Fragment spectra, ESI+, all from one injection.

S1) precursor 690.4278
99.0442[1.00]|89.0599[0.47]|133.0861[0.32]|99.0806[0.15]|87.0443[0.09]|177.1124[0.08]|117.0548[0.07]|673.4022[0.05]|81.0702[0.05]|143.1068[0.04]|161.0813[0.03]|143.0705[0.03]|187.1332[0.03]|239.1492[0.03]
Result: C31H64NO15+; most likely C31H60O15 as [M+NH4]+. No structure assigned. Likely class: Organooxygen compounds. (p = 0.99). RT 414 s.
Ranked candidates for C31H60O15 [M+NH4]+: C#CCOCCOCCOCCOCCOCCOCCOCCOCCOCCOCCOCCOCCOCCOCCO (19%); C=CC(=O)OCCOCCOCCOCCOCCOCCOCCOCCOCCOCCOCCOCCOCCOCC (6%); not listed (75%)

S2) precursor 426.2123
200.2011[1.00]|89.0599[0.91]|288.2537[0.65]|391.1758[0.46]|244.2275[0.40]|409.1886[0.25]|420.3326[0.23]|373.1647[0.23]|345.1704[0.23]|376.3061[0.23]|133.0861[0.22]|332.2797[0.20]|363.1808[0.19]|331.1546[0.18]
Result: Composition C21H32NO8+; not identified further. (p = 1.00). RT 416 s.

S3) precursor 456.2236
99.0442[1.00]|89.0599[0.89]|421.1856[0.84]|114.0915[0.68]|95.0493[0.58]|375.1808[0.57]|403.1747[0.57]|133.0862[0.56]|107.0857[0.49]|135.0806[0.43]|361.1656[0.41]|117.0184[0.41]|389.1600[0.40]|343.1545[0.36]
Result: Composition C22H34NO9+; not identified further. (p = 1.00). RT 415 s.

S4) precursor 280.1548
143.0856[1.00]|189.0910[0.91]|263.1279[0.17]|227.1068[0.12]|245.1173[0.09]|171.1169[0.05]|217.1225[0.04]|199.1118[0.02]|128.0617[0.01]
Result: Composition C15H22NO4+; not identified further. (p = 1.00). RT 415 s.

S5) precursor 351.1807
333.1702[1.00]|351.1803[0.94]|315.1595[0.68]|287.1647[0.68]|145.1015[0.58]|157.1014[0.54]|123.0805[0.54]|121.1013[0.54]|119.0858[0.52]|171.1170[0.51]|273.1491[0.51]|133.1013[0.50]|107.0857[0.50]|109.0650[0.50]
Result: Composition C19H27O6+; not identified further. (p = 1.00). RT 416 s.

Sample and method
Source given for the study: environmental samples
Mass spectrometer: Q Exactive
Study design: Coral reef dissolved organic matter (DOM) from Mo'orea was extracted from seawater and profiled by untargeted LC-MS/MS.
Material: seawater DOM (PPL extract)
Setting: coral reef, Mo'orea
Method: Q Exactive LC-MS/MS, PPL extract
Study: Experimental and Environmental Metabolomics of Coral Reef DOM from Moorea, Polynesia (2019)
